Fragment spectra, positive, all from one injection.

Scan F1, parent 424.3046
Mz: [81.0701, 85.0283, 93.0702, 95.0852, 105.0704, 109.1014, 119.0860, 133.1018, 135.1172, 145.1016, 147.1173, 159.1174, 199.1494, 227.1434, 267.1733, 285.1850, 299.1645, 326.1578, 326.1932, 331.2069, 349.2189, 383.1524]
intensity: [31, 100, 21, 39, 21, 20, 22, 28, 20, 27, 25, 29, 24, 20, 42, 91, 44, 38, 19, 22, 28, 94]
label: ["C6H9+", "C4H5O2+", "C7H9+", "C7H11+", "C8H9+", "C8H13+", "C9H11+", "C10H13+", "C10H15+", "C11H13+", "C11H15+", "C12H15+", null, "C16H19O+", null, null, null, null, null, null, null, null]
Result: Level 3: CAR 17:3;O | C24H41NO5 | [M+H]+. Retention 11.3 min.

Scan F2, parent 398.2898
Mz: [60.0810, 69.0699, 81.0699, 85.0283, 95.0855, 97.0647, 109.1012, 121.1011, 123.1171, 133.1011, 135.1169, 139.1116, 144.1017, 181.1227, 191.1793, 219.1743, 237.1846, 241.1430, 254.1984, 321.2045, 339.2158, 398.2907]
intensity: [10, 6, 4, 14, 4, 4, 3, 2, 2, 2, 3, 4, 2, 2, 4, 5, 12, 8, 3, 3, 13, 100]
label: ["C3H10N+", "C5H9+", "C6H9+", "C4H5O2+", "C7H11+", "C6H9O+", "C8H13+", "C9H13+", "C9H15+", "C10H13+", "C10H15+", "C9H15O+", "C7H14NO2+", "C11H17O2+", "C14H23+", "C15H23O+", "C15H25O2+", "C13H21O4+", null, null, "C19H31O5+ loss of C3H9N", "precursor"]
Result: acylcarnitine; CAR 15:2;O; C22H39NO5; [M+H]+. Retention 11.4 min.

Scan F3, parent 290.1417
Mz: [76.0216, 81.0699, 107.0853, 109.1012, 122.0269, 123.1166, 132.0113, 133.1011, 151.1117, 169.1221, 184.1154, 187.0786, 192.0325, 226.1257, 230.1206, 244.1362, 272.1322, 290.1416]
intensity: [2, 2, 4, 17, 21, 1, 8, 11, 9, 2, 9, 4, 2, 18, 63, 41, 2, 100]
label: [null, null, "C8H11+", "C8H13+", "C3H8NO2S+", null, "C4H6NO2S+", "C10H13+", "C10H15O+", null, "C10H18NS+", "C9H15O2S+", null, "C12H20NOS+ loss of CH2O2 + H2O", "C11H20NO2S+ loss of C2H4O2", "C12H22NO2S+ loss of CH2O2", null, "precursor"]
Result: Best ion formula, uncertain: C13H24NO4S+. Likely class: Carboxylic acids and derivatives. Retention 11.4 min.

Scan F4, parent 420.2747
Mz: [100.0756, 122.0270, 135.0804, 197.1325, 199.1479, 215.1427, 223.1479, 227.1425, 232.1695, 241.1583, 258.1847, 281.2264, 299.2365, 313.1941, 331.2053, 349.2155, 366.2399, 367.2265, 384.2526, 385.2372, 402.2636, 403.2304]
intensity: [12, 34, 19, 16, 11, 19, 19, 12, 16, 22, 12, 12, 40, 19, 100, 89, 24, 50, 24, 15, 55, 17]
label: ["C5H10NO+", null, "C9H11O+", "C15H17+", "C15H19+", "C15H19O+", "C17H19+", "C16H19O+", "C15H22NO+", "C17H21O+", "C17H24NO+", "C21H29+", "C21H31O+", null, "C24H27O+ loss of H11NO4", "C24H29O2+ loss of H9NO3", "C21H34O5+•", "C24H31O3+ loss of 2 H2O + NH3", "C24H34NO3+ loss of 2 H2O", "C24H33O4+ loss of H2O + NH3", "C24H36NO4+ loss of H2O", null]
Result: Ion formula C24H38NO5+; adduct and structure open. Retention 11.4 min.

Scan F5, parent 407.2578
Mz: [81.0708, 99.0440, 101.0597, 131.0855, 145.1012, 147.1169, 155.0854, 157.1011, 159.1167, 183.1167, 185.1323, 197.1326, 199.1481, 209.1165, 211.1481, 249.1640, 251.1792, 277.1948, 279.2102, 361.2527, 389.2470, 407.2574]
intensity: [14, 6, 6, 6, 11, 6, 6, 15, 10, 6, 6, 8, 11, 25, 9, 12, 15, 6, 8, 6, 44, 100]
label: ["C6H9+", "C5H7O2+", "C5H9O2+", "C10H11+", "C11H13+", "C11H15+", "C12H11+", "C12H13+", "C12H15+", "C14H15+", "C14H17+", "C15H17+", "C15H19+", "C12H17O3+", "C16H19+", "C19H21+", "C19H23+", "C21H25+", "C21H27+", "C26H33O+ loss of CH2O2", "C27H33O2+ loss of H2O", "precursor"]
Result: Best ion formula, uncertain: C27H35O3+. Retention 11.4 min.

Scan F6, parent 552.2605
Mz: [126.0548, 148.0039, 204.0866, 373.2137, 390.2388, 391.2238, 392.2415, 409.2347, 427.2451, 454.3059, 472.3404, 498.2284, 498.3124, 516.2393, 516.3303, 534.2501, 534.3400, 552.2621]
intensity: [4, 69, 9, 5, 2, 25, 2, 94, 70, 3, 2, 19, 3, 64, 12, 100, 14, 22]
label: ["C6H8NO2+", null, "C8H14NO5+", null, null, null, null, null, "C24H36NaO5+", null, null, null, null, null, null, "C26H41NNaO7S+ loss of H2O", null, "precursor"]
Result: Ion C26H43NNaO8S+, likely [M+Na]+ of C26H43NO8S; structure open. Likely class: Steroids and steroid derivatives. Retention 11.4 min.
Candidates for C26H43NO8S [M+Na]+, with the chance of each: CC(C=CC(=O)NCCS(=O)(=O)O)C1CCC2C3C(O)C(O)C4CC(O)CCC4(C)C3CC(O)C12C 15% | other 85%

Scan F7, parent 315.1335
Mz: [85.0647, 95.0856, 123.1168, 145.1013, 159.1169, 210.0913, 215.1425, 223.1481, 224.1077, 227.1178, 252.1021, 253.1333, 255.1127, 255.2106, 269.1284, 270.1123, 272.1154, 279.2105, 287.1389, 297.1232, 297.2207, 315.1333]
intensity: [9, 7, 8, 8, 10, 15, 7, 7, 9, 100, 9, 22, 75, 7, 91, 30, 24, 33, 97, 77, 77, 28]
label: ["C5H9O+", "C7H11+", "C9H15+", "C11H13+", "C12H15+", "C14H12NO+", "C15H19O+ loss of C2N2O3", null, "C15H14NO+ loss of C2H5NO3", "C14H15N2O+ loss of C3H4O3", "C16H14NO2+ loss of CH5NO2", "C16H17N2O+ loss of CH2O3", "C15H15N2O2+ loss of C2H4O2", null, "C16H17N2O2+ loss of CH2O2", "C16H16NO3+ loss of CH3NO", "C15H16N2O3+•", null, "C16H19N2O3+ loss of CO", "C17H17N2O3+ loss of H2O", null, "precursor"]
Result: Ion C17H19N2O4+, likely [M+H]+ of C17H18N2O4; structure open. Retention 11.5 min.
Candidates for C17H18N2O4 [M+H]+, with the chance of each: C=CC1=C(C)C(=O)NC1=Cc1[nH]c(C=O)c(CCC(=O)O)c1C 18% | C=CC1=C(C)C(=Cc2[nH]c(C=O)c(CCC(=O)O)c2C)NC1=O 9% | other 73%

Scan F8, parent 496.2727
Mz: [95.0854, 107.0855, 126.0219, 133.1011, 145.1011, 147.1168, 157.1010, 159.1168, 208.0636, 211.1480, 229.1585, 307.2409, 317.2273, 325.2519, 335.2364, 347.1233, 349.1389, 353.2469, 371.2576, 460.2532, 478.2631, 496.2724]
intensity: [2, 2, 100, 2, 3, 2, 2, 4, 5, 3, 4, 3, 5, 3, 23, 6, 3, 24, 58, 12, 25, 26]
label: [null, null, "C2H8NO3S+", null, null, null, null, null, "C7H14NO4S+", null, null, null, "C24H29+", null, "C24H31O+", null, null, "C24H33O2+", "C24H35O3+", "C26H38NO4S+ loss of 2 H2O", "C26H40NO5S+ loss of H2O", "precursor"]
Result: Ion formula C26H42NO6S+; adduct and structure open. Likely class: Steroids and steroid derivatives. Retention 11.5 min.

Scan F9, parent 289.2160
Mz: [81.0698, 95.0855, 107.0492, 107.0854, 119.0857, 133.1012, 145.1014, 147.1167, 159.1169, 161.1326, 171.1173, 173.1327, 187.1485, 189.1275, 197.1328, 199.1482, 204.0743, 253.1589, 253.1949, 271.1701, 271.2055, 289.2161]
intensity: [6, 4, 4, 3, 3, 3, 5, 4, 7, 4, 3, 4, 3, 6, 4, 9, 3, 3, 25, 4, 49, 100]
label: ["C6H9+", "C7H11+", "C7H7O+", "C8H11+", "C9H11+", "C10H13+", "C11H13+", "C11H15+", "C12H15+", "C12H17+", "C13H15+", "C13H17+", "C14H19+", "C13H17O+", null, "C15H19+ loss of C4H10O2", null, null, "C19H25+ loss of 2 H2O", null, "C19H27O+ loss of H2O", "precursor"]
Result: Ion formula C19H29O2+; adduct and structure open. Retention 11.5 min.

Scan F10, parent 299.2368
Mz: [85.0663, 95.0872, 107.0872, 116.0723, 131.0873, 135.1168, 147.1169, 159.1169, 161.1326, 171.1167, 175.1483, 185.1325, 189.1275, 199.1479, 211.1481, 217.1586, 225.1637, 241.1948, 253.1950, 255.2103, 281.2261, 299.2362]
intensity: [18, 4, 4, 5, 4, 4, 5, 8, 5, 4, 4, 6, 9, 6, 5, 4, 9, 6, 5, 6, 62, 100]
label: [null, null, null, null, null, "C10H15+", "C11H15+", "C12H15+", "C12H17+", "C13H15+", "C13H19+", "C14H17+", "C13H17O+", "C15H19+", "C16H19+ loss of C5H12O", "C15H21O+ loss of C6H10", "C17H21+ loss of C4H10O", "C18H25+ loss of C3H6O", "C19H25+ loss of C2H6O", "C19H27+ loss of C2H4O", "C21H29+ loss of H2O", "precursor"]
Result: Neutral formula C21H32O2 ([M+H-H2O]+); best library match pregnenolone, SMILES CC(=O)C1CCC2C3CC=C4CC(O)CCC4(C)C3CCC12C. Retention 11.5 min.

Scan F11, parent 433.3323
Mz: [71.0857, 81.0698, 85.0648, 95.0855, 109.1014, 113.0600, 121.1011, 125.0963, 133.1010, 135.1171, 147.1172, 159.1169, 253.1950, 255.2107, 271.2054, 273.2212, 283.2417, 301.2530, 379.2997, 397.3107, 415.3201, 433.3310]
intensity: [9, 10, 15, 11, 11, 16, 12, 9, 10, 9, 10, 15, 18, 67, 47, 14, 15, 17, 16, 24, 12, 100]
label: ["C5H11+", "C6H9+", "C5H9O+", "C7H11+", "C8H13+", "C6H9O2+", "C9H13+", "C8H13O+", "C10H13+", "C10H15+", "C11H15+", "C12H15+", null, "C19H27+", "C19H27O+", "C19H29O+", "C21H31+", "C21H33O+", "C27H39O+ loss of 3 H2O", "C27H41O2+ loss of 2 H2O", "C27H43O3+ loss of H2O", "precursor"]
Result: Ion formula C27H45O4+; adduct and structure open. Retention 11.5 min.

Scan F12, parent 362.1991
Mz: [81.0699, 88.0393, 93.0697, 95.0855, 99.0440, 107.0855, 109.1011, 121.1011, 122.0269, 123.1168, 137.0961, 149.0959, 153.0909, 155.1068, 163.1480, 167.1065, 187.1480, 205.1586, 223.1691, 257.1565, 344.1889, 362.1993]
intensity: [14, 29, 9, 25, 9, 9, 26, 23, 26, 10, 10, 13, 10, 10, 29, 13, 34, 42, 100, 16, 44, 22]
label: ["C6H9+", "C3H6NO2+", "C7H9+", "C7H11+", "C5H7O2+", "C8H11+", "C8H13+", "C9H13+", "C3H8NO2S+", "C9H15+", "C9H13O+", "C10H13O+", "C9H13O2+", "C9H15O2+", "C12H19+", "C10H15O2+", "C14H19+", "C14H21O+", "C14H23O2+", "C14H25O2S+", "C17H30NO4S+ loss of H2O", "precursor"]
Result: Best ion formula, uncertain: C17H32NO5S+. Retention 11.6 min.

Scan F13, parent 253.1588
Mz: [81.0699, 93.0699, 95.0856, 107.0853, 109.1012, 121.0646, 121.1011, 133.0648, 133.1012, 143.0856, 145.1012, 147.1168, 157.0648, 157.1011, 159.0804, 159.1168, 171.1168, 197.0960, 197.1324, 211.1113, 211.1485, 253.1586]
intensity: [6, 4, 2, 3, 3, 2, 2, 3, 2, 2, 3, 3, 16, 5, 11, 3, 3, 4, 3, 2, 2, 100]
label: ["C6H9+", "C7H9+", "C7H11+", "C8H11+", "C8H13+", "C8H9O+", "C9H13+", "C9H9O+", "C10H13+", "C11H11+", "C11H13+", "C11H15+", "C11H9O+ loss of C7H12", "C12H13+ loss of C6H8O", "C11H11O+ loss of C7H10", "C12H15+ loss of C6H6O", "C13H15+ loss of C5H6O", "C14H13O+ loss of C4H8", "C15H17+ loss of C3H4O", "C15H15O+ loss of C3H6", "C16H19+ loss of C2H2O", "precursor"]
Result: Ion formula C18H21O+; adduct and structure open. Retention 11.6 min.

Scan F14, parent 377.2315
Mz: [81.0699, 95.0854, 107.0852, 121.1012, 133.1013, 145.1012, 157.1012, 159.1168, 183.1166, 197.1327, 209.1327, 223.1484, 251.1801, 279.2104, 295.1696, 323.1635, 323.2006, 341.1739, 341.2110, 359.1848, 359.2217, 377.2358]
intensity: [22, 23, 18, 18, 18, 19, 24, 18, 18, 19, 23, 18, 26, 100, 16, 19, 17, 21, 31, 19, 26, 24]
label: ["C6H9+", "C7H11+", "C8H11+", "C9H13+", "C10H13+", "C11H13+", "C12H13+", "C12H15+", "C14H15+", "C15H17+", null, null, "C19H23+", "C21H27+ loss of CH6O5", "C20H23O2+ loss of C2H10O3", null, "C22H27O2+ loss of 3 H2O", null, "C22H29O3+ loss of 2 H2O", null, "C22H31O4+ loss of H2O", "precursor"]
Result: Ion formula C22H33O5+; adduct and structure open. Retention 11.6 min.

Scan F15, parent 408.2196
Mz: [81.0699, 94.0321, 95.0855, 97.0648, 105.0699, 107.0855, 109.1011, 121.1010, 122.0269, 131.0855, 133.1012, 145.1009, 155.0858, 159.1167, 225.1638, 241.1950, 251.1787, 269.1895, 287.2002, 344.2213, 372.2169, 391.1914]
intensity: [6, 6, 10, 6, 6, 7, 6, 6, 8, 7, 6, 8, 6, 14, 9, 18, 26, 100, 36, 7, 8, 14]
label: ["C6H9+", "C2H8NOS+", "C7H11+", "C6H9O+", "C8H9+", "C8H11+", "C8H13+", "C9H13+", "C3H8NO2S+", "C10H11+", "C10H13+", "C11H13+", "C12H11+", "C12H15+", "C17H21+", "C18H25+", "C19H23+", "C19H25O+", "C19H27O2+", "C21H30NO3+ loss of CH4OS", "C22H30NO4+ loss of H4S", null]
Result: Best ion formula, uncertain: C22H34NO4S+. Retention 11.6 min.

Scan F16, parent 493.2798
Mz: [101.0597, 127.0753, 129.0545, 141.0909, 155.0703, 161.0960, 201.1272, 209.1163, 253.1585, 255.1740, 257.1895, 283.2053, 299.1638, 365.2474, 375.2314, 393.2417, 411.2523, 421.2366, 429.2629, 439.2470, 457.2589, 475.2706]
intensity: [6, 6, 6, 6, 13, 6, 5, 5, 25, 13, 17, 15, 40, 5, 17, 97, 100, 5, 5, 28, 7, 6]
label: ["C5H9O2+", "C7H11O2+", "C6H9O3+", "C8H13O2+", "C8H11O3+", "C11H13O+", "C14H17O+", "C12H17O3+", "C18H21O+", "C18H23O+", "C18H25O+", "C20H27O+", "C19H23O3+", "C25H33O2+", "C26H31O2+", "C26H33O3+", "C26H35O4+ loss of CH6O4", "C27H33O4+ loss of H8O4", "C26H37O5+ loss of CH2O2 + H2O", "C27H35O5+ loss of 3 H2O", "C27H37O6+ loss of 2 H2O", "C27H39O7+ loss of H2O"]
Result: Ion formula C27H41O8+; adduct and structure open. Likely class: Steroids and steroid derivatives. Retention 11.6 min.

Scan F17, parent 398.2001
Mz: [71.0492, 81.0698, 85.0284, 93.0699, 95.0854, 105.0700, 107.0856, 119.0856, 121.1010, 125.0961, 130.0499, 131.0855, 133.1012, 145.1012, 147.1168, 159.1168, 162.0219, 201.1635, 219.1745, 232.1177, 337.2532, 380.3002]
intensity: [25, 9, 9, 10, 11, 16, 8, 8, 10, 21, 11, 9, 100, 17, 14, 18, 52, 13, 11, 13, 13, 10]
label: ["C4H7O+", "C6H9+", "C4H5O2+", "C7H9+", "C7H11+", "C8H9+", "C8H11+", "C9H11+", "C9H13+", "C8H13O+", "C5H8NO3+", "C10H11+", "C10H13+", "C11H13+", "C11H15+", "C12H15+", "C5H8NO3S+", "C15H21+", "C15H23O+", "C10H18NO5+", null, null]
Result: Ion formula C20H32NO5S+; adduct and structure open. Retention 11.6 min.

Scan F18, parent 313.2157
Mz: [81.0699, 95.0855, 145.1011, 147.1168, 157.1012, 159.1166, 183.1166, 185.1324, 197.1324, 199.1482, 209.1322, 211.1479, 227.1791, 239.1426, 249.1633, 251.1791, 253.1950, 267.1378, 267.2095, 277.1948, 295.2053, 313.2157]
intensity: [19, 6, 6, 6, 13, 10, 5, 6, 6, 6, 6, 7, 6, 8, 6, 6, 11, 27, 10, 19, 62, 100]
label: ["C6H9+", "C7H11+", "C11H13+", "C11H15+", "C12H13+", "C12H15+", "C14H15+", "C14H17+", "C15H17+", "C15H19+", "C16H17+", "C16H19+", "C17H23+ loss of C4H6O2", "C17H19O+ loss of C4H10O", "C19H21+ loss of C2H8O2", "C19H23+ loss of C2H6O2", "C19H25+ loss of C2H4O2", null, null, "C21H25+ loss of 2 H2O", "C21H27O+ loss of H2O", "precursor"]
Result: Ion formula C21H29O2+; adduct and structure open. Retention 11.7 min.

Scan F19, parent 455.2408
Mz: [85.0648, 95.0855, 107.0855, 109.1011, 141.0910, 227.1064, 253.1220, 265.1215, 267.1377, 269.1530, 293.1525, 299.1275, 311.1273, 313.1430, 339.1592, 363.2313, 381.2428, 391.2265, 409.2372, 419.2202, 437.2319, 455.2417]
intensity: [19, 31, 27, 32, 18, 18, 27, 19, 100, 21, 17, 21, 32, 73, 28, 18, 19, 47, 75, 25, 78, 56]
label: ["C5H9O+", "C7H11+", "C8H11+", "C8H13+", "C8H13O2+", "C15H15O2+", "C17H17O2+", "C18H17O2+", "C18H19O2+", "C18H21O2+", "C20H21O2+", "C18H19O4+", "C19H19O4+", "C19H21O4+", "C21H23O4+", "C25H31O2+ loss of C2H4O4", "C25H33O3+ loss of C2H2O3", "C26H31O3+ loss of CH2O2 + H2O", "C26H33O4+ loss of CH2O2", "C27H31O4+ loss of 2 H2O", "C27H33O5+ loss of H2O", "precursor"]
Result: Ion formula C27H35O6+; adduct and structure open. Retention 11.7 min.

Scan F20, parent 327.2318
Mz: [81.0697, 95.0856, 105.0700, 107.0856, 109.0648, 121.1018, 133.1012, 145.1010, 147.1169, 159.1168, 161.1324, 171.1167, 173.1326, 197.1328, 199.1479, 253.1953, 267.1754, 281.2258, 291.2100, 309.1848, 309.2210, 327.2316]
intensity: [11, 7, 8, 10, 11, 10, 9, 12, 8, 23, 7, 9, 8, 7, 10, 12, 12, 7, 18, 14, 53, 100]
label: ["C6H9+", "C7H11+", "C8H9+", "C8H11+", "C7H9O+", "C9H13+", "C10H13+", "C11H13+", "C11H15+", "C12H15+", "C12H17+", "C13H15+", "C13H17+", "C15H17+", "C15H19+", "C19H25+ loss of C3H6O2", null, "C21H29+ loss of CH2O2", "C22H27+ loss of 2 H2O", null, "C22H29O+ loss of H2O", "precursor"]
Result: Ion formula C22H31O2+; adduct and structure open. Retention 11.7 min.

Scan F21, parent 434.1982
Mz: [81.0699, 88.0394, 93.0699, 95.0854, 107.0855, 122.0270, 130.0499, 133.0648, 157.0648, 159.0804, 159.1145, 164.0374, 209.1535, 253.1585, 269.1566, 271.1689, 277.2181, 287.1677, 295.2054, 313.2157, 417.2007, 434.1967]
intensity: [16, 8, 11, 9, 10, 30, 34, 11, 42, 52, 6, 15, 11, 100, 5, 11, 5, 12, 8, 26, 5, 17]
label: ["C6H9+", "C3H6NO2+", "C7H9+", "C7H11+", "C8H11+", "C3H8NO2S+", "C5H8NO3+", "C9H9O+", "C11H9O+", "C11H11O+", null, "C5H10NO3S+", "C13H21O2+", "C18H21O+", "C15H25O2S+", "C18H23O2+", null, "C15H27O3S+", "C21H27O+", "C21H29O2+", null, "precursor"]
Result: Ion C23H32NO5S+, likely [M+H]+ of C23H31NO5S; structure open. Likely class: Steroids and steroid derivatives. Retention 11.7 min.

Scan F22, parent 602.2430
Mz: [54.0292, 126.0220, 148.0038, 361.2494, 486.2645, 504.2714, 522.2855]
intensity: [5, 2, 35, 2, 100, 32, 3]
label: [null, null, null, null, "C25H42O7S+•", null, null]
Result: Ion C26H45NNaO9S2+, likely [M+Na]+ of C26H45NO9S2; structure open. Likely class: Steroids and steroid derivatives. Retention 11.7 min.
Candidates for C26H45NO9S2 [M+Na]+, with the chance of each: Taurochenodeoxycholic acid 7-sulfate, CC(CCC(=O)NCCS(=O)(=O)O)C1CCC2C3C(OS(=O)(=O)O)CC4CC(O)CCC4(C)C3CCC12C 5% | Taurochenodeoxycholic acid 3-sulfate, CC(CCC(=O)NCCS(=O)(=O)O)C1CCC2C3C(O)CC4CC(OS(=O)(=O)O)CCC4(C)C3CCC12C 5% | other 90%

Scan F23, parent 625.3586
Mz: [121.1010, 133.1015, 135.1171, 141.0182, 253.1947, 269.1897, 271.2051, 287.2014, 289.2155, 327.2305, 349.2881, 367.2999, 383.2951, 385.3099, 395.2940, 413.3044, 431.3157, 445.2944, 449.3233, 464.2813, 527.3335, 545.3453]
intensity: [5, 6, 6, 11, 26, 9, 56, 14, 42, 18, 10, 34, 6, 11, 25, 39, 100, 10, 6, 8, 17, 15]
label: ["C9H13+", "C10H13+", "C10H15+", "C6H5O4+", "C19H25+", "C19H25O+", "C19H27O+", "C19H27O2+", "C19H29O2+", null, "C26H37+", "C26H39O+", "C26H39O2+", "C26H41O2+", "C27H39O2+", "C27H41O3+", "C27H43O4+", "C27H41O5+", null, null, null, "C32H49O7+ loss of CH4O4"]
Result: Ion formula C33H53O11+; adduct and structure open. Likely class: Steroids and steroid derivatives. Retention 11.7 min.

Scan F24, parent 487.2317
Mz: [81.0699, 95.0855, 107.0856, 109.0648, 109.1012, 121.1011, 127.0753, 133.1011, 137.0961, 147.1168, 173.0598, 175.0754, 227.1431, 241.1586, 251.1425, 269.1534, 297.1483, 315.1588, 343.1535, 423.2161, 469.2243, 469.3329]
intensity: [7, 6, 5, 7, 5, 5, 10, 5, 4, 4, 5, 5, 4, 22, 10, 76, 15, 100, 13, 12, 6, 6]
label: ["C6H9+", "C7H11+", "C8H11+", "C7H9O+", "C8H13+", "C9H13+", "C7H11O2+", "C10H13+", "C9H13O+", null, "C11H9O2+", "C11H11O2+", null, "C17H21O+", "C18H19O+", "C18H21O2+", "C19H21O3+", "C19H23O4+", "C20H23O5+", "C26H31O5+ loss of CH2O2 + H2O", null, null]
Result: Ion formula C27H35O8+; adduct and structure open. Retention 11.7 min.

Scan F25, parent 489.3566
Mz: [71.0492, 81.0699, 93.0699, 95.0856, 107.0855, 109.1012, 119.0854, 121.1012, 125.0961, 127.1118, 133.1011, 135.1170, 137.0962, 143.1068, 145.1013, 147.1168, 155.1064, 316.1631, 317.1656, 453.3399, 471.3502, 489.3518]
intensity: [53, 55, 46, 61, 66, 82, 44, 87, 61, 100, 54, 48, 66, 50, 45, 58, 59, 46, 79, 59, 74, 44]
label: ["C4H7O+", "C6H9+", "C7H9+", "C7H11+", "C8H11+", "C8H13+", "C9H11+", "C9H13+", "C8H13O+", "C8H15O+", "C10H13+", "C10H15+", "C9H13O+", "C8H15O2+", "C11H13+", "C11H15+", "C9H15O2+", null, null, null, null, "precursor"]
Result: Ion formula C30H49O5+; adduct and structure open. Likely class: Prenol lipids. Retention 11.7 min.

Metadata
Organism: Homo sapiens
Material: meconium
Method: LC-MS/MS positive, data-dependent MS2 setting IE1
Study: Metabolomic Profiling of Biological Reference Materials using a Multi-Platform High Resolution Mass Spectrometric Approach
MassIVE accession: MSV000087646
